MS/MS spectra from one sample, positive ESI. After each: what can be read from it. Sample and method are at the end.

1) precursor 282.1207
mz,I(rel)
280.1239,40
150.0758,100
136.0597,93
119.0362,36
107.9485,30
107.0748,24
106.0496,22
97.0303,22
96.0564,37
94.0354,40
The ion is C11H16N5O4+. Likely class: Purine nucleosides. Retention time: 196 s.
Peak assignments: 106.0496 C3H8NO3+

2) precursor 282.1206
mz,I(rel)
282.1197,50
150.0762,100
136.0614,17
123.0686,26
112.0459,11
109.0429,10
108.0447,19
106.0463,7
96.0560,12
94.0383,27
The ion is C11H16N5O4+. Retention time: 201 s.
Peak assignments: 282.1197 precursor; 150.0762 C6H8N5+; 136.0614 C5H6N5+; 108.0447 C6H6NO+; 96.0560 C4H6N3+; 94.0383 C4H4N3+

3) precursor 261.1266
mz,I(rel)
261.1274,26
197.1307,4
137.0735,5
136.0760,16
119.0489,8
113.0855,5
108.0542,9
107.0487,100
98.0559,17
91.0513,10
cyclo(tyrosyl-prolyl), O=C1NC(Cc2ccc(O)cc2)C(=O)N2CCCC12 or a close isomer (C14H16N2O3, [M+H]+). Retention time: 331 s.
Structure candidates for C14H16N2O3 [M+H]+, most likely first: cyclo(tyrosyl-prolyl), O=C1NC(Cc2ccc(O)cc2)C(=O)N2CCCC12 (0.98); something else (0.02)
Peak assignments: 136.0760 C8H10NO+; 119.0489 C8H7O+; 107.0487 C7H7O+; 91.0513 C2H7N2O2+

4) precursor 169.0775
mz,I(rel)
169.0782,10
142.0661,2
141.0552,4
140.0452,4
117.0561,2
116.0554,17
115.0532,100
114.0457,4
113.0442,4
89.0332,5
Ion C11H9N2+, likely [M+H]+ of C11H8N2; structure open. Retention time: 383 s.
Structure candidates for C11H8N2 [M+H]+, most likely first: Norharman, c1ccc2c(c1)[nH]c1cnccc12 (0.06); Carboline, c1ccc2c(c1)[nH]c1ncccc12 (0.05); something else (0.89)
Peak assignments: 115.0532 C9H7+ loss of C2H2N2

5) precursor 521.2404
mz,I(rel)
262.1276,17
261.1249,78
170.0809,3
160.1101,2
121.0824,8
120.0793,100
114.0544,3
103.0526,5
The ion is C28H33N4O6+. Retention time: 406 s.
Peak assignments: 120.0793 C8H10N+; 103.0526 C8H7+

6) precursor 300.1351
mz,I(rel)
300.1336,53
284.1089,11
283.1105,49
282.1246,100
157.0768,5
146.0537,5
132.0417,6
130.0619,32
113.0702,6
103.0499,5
Ion C16H18N3O3+, likely [M+H]+ of C16H17N3O3; structure open. Retention time: 444 s.
Structure candidates for C16H17N3O3 [M+H]+, most likely first: O=C1C2CC3(O)c4ccccc4NC3N2C(=O)C2CCCN12 (0.48); something else (0.52)
Peak assignments: 300.1336 precursor; 282.1246 C16H16N3O2+ loss of H2O; 157.0768 C10H9N2+; 146.0537 C4H8N3O3+; 113.0702 C5H9N2O+; 103.0499 C3H7N2O2+

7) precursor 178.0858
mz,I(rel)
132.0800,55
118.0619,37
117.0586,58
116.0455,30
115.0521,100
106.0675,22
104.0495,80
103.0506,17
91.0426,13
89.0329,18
Ion C10H12NO2+, likely [M+H]+ of C10H11NO2; structure open. Retention time: 456 s.
Peak assignments: 132.0800 C9H10N+ loss of CH2O2; 115.0521 C9H7+ loss of CH5NO2; 104.0495 C7H6N+ loss of C3H6O2

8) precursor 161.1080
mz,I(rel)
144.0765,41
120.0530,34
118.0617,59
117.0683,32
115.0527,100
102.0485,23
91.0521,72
Ion C10H13N2+, likely [M+H]+ of C10H12N2; structure open. Retention time: 629 s.
Structure candidates for C10H12N2 [M+H]+, most likely first: Anatabine, C1=CCC(c2cccnc2)NC1 (0.30); Tryptamine, NCCc1c[nH]c2ccccc12 (0.05); 5-methyl-5-phenyl-1,4-dihydroimidazole, CC1(c2ccccc2)CN=CN1 (0.03); something else (0.62)
Peak assignments: 117.0683 C9H9+ loss of CH4N2; 115.0527 C9H7+ loss of CH6N2; 91.0521 C7H7+ loss of C3H6N2

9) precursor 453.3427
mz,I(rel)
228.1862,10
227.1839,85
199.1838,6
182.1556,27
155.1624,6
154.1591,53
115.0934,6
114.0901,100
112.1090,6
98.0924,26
The ion is C24H45N4O4+. Likely class: Carboxylic acids and derivatives. Retention time: 678 s.
Structure candidates for C12H22N2O2 [2M+H]+, most likely first: Cyclo(L-leucyl-leucyl), CC(C)CC1NC(=O)C(CC(C)C)NC1=O (0.30); Cyclo-(Leu-Ile), CCC(C)C1N=C(O)C(CC(C)C)N=C1O (0.03); something else (0.67)
Peak assignments: 227.1839 C11H23N4O+; 154.1591 C10H20N+; 114.0901 C6H12NO+

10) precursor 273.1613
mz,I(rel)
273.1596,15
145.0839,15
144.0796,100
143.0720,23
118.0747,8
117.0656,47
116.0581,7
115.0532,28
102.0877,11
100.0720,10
Ion C16H21N2O2+, likely [M+H]+ of C16H20N2O2; structure open. Retention time: 813 s.
Peak assignments: 273.1596 precursor; 144.0796 C10H10N+; 117.0656 C4H9N2O2+; 115.0532 C9H7+

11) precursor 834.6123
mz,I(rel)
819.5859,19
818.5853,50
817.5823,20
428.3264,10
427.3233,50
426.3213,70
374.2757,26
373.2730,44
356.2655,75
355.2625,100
The ion is C48H84NO10+. Retention time: 987 s.
Peak assignments: 817.5823 C48H81O10+ loss of NH3; 426.3213 C24H44NO5+; 373.2730 C24H37O3+; 355.2625 C24H35O2+

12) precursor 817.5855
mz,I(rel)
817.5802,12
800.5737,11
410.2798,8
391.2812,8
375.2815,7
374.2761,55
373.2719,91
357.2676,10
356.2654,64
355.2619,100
The ion is C48H81O10+. Retention time: 989 s.
Peak assignments: 817.5802 precursor; 391.2812 C24H39O4+; 373.2719 C24H37O3+; 355.2619 C24H35O2+

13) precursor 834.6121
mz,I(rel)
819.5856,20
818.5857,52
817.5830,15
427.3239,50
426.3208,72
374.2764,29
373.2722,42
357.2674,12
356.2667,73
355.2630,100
The ion is C48H84NO10+. Likely class: Steroids and steroid derivatives. Retention time: 990 s.
Peak assignments: 817.5830 C48H81O10+ loss of NH3; 426.3208 C24H44NO5+; 373.2722 C24H37O3+; 355.2630 C24H35O2+

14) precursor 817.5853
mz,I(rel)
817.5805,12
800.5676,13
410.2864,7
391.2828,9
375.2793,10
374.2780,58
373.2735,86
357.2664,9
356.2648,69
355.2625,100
The ion is C48H81O10+. Likely class: Steroids and steroid derivatives. Retention time: 991 s.
Peak assignments: 817.5805 precursor; 391.2828 C24H39O4+; 373.2735 C24H37O3+; 355.2625 C24H35O2+

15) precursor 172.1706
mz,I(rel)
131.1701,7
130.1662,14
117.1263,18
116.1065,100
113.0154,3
Ion C10H22NO+, likely [M+H]+ of C10H21NO; structure open. Retention time: 1007 s.
Peak assignments: 117.1263 C7H17O+ loss of C3H5N; 116.1065 C6H14NO+ loss of C4H8

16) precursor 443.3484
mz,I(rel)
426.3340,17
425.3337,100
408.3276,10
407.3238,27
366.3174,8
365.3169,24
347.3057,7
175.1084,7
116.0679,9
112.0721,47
Ion C24H47N2O5+, likely [M+H]+ of C24H46N2O5; structure open. Retention time: 1073 s.
Peak assignments: 425.3337 C24H45N2O4+ loss of H2O; 407.3238 C24H43N2O3+ loss of 2 H2O; 365.3169 C22H41N2O2+ loss of C2H6O3; 347.3057 C22H39N2O+ loss of C2H8O4; 175.1084 C7H15N2O3+

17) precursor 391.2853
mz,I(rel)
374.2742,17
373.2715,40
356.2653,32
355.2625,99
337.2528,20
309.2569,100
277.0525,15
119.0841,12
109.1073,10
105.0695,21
Ion C24H39O4+, likely [M+H]+ of C24H38O4; structure open. Retention time: 1119 s.
Peak assignments: 373.2715 C24H37O3+ loss of H2O; 355.2625 C24H35O2+ loss of 2 H2O; 337.2528 C24H33O+ loss of 3 H2O; 309.2569 C23H33+ loss of CH6O4; 119.0841 C9H11+; 105.0695 C8H9+

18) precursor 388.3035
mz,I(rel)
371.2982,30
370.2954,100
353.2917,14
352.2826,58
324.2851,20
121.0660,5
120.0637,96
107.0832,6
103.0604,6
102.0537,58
Ion C21H42NO5+, likely [M+H]+ of C21H41NO5; structure open. Likely class: Carboxylic acids and derivatives. Retention time: 1136 s.
Peak assignments: 370.2954 C21H40NO4+ loss of H2O; 352.2826 C21H38NO3+ loss of 2 H2O; 324.2851 C20H38NO2+ loss of CH2O2 + H2O; 120.0637 C4H10NO3+; 107.0832 C8H11+; 102.0537 C4H8NO2+

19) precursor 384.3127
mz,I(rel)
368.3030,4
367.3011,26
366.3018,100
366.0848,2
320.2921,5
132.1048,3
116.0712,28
The ion is C22H42NO4+. Retention time: 1294 s.
Peak assignments: 366.3018 C22H40NO3+ loss of H2O; 320.2921 C21H38NO+ loss of CH2O2 + H2O; 116.0712 C5H10NO2+

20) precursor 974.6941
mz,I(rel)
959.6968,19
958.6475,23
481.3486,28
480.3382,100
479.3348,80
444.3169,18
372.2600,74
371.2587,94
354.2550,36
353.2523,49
Ion C56H96NO12+, likely [2M+NH4]+ of C28H46O6; structure open. Likely class: Steroids and steroid derivatives. This ion alone may not settle the call. Retention time: 1294 s.
Peak assignments: 958.6475 C55H92NO12+ loss of CH4; 479.3348 C28H47O6+; 371.2587 C24H35O3+; 353.2523 C17H37O7+

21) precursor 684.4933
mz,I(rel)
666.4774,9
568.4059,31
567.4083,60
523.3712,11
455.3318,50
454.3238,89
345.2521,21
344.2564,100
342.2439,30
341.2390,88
Ion C35H66N5O8+, likely [M+H]+ of C35H65N5O8; structure open. Retention time: 1320 s.
Peak assignments: 666.4774 C35H64N5O7+ loss of H2O; 567.4083 C30H55N4O6+

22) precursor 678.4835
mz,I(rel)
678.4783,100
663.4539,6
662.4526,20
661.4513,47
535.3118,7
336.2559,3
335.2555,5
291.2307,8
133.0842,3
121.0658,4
Ion C35H68NO11+, likely [M+NH4]+ of C35H64O11; structure open. Retention time: 1515 s.
Structure candidates for C35H64O11 [M+NH4]+, most likely first: CCCCCCCCCc1ccc(OCCOCCOCCOCCOCCOCCOCCOCCOCCOCCO)cc1 (0.49); CC(C)CCCCCCc1ccc(OCCOCCOCCOCCOCCOCCOCCOCCOCCOCCO)cc1 (0.04); CCCCCCCCCc1ccccc1OCCOCCOCCOCCOCCOCCOCCOCCOCCOCCO (0.04); CC(C)C(C)CC(C)(C)c1ccc(OCCOCCOCCOCCOCCOCCOCCOCCOCCOCCO)cc1 (0.04); CCCCCCC(C)(C)c1ccc(OCCOCCOCCOCCOCCOCCOCCOCCOCCOCCO)cc1 (0.04); something else (0.35)
Peak assignments: 678.4783 precursor; 661.4513 C35H65O11+ loss of NH3; 535.3118 C26H47O11+; 335.2555 C21H35O3+; 291.2307 C19H31O2+; 133.0842 C6H13O3+; 121.0658 C8H9O+

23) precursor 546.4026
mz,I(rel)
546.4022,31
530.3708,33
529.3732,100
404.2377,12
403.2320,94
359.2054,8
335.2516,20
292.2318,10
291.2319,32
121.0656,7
The ion is C29H56NO8+. Retention time: 1533 s.
Peak assignments: 546.4022 precursor; 530.3708 C28H52NO8+ loss of CH4; 529.3732 C29H53O8+ loss of NH3; 403.2320 C20H35O8+; 359.2054 C18H31O7+; 291.2319 C19H31O2+; 121.0656 C8H9O+

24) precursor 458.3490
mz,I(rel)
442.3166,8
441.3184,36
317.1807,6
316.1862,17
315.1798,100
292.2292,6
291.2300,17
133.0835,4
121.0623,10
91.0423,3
Ion C25H48NO6+, likely [M+NH4]+ of C25H44O6; structure open. Retention time: 1536 s.
Structure candidates for C25H44O6 [M+NH4]+, most likely first: CCCCCCC(C)(C)c1ccc(OCCOCCOCCOCCOCCO)cc1 (0.26); CCCCCCCCCc1ccc(OCCOCCOCCOCCOCCO)cc1 (0.11); CCCCCC(C)(CC)c1ccc(OCCOCCOCCOCCOCCO)cc1 (0.04); something else (0.59)
Peak assignments: 442.3166 C24H44NO6+ loss of CH4; 441.3184 C25H45O6+ loss of NH3; 315.1798 C16H27O6+

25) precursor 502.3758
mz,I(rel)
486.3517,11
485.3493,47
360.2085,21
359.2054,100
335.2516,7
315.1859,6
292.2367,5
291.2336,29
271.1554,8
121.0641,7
Ion C27H52NO7+, likely [M+NH4]+ of C27H48O7; structure open. Retention time: 1538 s.
Structure candidates for C27H48O7 [M+NH4]+, most likely first: CCCCCCC(C)(C)c1ccc(OCCOCCOCCOCCOCCOCCO)cc1 (0.16); CCCCCCCCCc1ccc(OCCOCCOCCOCCOCCOCCO)cc1 (0.04); something else (0.80)
Peak assignments: 485.3493 C27H49O7+ loss of NH3; 359.2054 C18H31O7+; 121.0641 C8H9O+

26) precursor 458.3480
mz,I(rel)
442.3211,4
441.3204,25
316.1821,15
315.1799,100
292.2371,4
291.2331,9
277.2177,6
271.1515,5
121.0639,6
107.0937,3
Ion C25H48NO6+, likely [M+NH4]+ of C25H44O6; structure open. Retention time: 1541 s.
Structure candidates for C25H44O6 [M+NH4]+, most likely first: CCCCCCC(C)(C)c1ccc(OCCOCCOCCOCCOCCO)cc1 (0.26); CCCCCCCCCc1ccc(OCCOCCOCCOCCOCCO)cc1 (0.11); CCCCCC(C)(CC)c1ccc(OCCOCCOCCOCCOCCO)cc1 (0.04); something else (0.59)
Peak assignments: 441.3204 C25H45O6+ loss of NH3; 315.1799 C16H27O6+; 271.1515 C14H23O5+; 121.0639 C8H9O+

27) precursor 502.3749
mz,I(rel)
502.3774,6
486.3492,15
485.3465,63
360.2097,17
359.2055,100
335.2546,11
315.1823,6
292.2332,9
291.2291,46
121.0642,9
Ion C27H52NO7+, likely [M+NH4]+ of C27H48O7; structure open. Retention time: 1550 s.
Structure candidates for C27H48O7 [M+NH4]+, most likely first: CCCCCCC(C)(C)c1ccc(OCCOCCOCCOCCOCCOCCO)cc1 (0.16); CCCCCCCCCc1ccc(OCCOCCOCCOCCOCCOCCO)cc1 (0.04); something else (0.80)
Peak assignments: 502.3774 precursor; 485.3465 C27H49O7+ loss of NH3; 359.2055 C18H31O7+; 315.1823 C16H27O6+; 121.0642 C8H9O+

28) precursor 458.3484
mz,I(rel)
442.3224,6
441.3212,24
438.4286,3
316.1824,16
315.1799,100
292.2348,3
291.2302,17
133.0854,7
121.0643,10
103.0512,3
Ion C25H48NO6+, likely [M+NH4]+ of C25H44O6; structure open. Retention time: 1562 s.
Structure candidates for C25H44O6 [M+NH4]+, most likely first: CCCCCCC(C)(C)c1ccc(OCCOCCOCCOCCOCCO)cc1 (0.26); CCCCCCCCCc1ccc(OCCOCCOCCOCCOCCO)cc1 (0.11); CCCCCC(C)(CC)c1ccc(OCCOCCOCCOCCOCCO)cc1 (0.04); something else (0.59)
Peak assignments: 441.3212 C25H45O6+ loss of NH3; 315.1799 C16H27O6+; 121.0643 C8H9O+

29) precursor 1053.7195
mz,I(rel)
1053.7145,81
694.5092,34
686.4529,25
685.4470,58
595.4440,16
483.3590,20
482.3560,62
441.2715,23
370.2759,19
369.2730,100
Ion formula probably C53H97N8O13+. Retention time: 1651 s.

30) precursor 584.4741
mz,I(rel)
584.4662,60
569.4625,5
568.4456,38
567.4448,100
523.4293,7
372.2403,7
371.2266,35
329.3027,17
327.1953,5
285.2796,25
The ion is C30H66NO9+. Likely class: Organooxygen compounds. Retention time: 1823 s.
Peak assignments: 567.4448 C30H63O9+ loss of NH3; 371.2266 C16H35O9+; 285.2796 C18H37O2+

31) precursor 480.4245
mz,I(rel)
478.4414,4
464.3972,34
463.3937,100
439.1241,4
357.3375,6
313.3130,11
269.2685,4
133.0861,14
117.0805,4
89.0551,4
The ion is C26H58NO6+. Retention time: 1989 s.
Peak assignments: 463.3937 C26H55O6+ loss of NH3

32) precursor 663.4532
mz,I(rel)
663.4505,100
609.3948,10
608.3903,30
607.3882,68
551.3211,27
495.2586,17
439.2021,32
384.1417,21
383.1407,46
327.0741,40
Tentative: Tris(2,4-di-tert-butylphenyl)phosphate (C42H63O4P, [M+H]+), CC(C)(C)c1ccc(OP(=O)(Oc2ccc(C(C)(C)C)cc2C(C)(C)C)Oc2ccc(C(C)(C)C)cc2C(C)(C)C)c(C(C)(C)C)c1, or a close isomer. Retention time: 2024 s.
Peak assignments: 663.4505 precursor; 607.3882 C38H56O4P+ loss of C4H8; 439.2021 C26H32O4P+; 383.1407 C22H24O4P+; 327.0741 C18H16O4P+

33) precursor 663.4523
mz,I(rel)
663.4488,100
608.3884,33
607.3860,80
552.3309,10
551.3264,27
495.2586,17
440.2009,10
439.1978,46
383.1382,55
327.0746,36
The ion is C42H64O4P+. Retention time: 2034 s.
Peak assignments: 663.4488 precursor; 607.3860 C38H56O4P+ loss of C4H8; 551.3264 C34H48O4P+; 495.2586 C30H40O4P+; 439.1978 C26H32O4P+; 383.1382 C22H24O4P+; 327.0746 C18H16O4P+

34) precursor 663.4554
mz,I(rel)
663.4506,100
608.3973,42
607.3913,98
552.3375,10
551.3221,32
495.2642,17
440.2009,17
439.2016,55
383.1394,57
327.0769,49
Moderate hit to Tris(2,4-di-tert-butylphenyl)phosphate, CC(C)(C)c1ccc(OP(=O)(Oc2ccc(C(C)(C)C)cc2C(C)(C)C)Oc2ccc(C(C)(C)C)cc2C(C)(C)C)c(C(C)(C)C)c1; C42H63O4P as [M+H]+. The formula is firmer than the structure. Retention time: 2037 s.
Peak assignments: 663.4506 precursor; 607.3913 C38H56O4P+ loss of C4H8; 495.2642 C30H40O4P+; 439.2016 C26H32O4P+; 383.1394 C22H24O4P+

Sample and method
Organism or sample type: Bacillus
Mass spectrometer: micrOTOF-Q II
Study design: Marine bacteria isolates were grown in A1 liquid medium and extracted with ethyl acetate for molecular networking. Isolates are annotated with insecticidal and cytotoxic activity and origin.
Extract: ethyl acetate
Insecticidal activity class: C
Medium: A1 liquid medium
Method: C18 reverse phase, ESI positive, micrOTOF-Q II
Setting: marine, Antarctica
Material: bacterial culture extract
Project: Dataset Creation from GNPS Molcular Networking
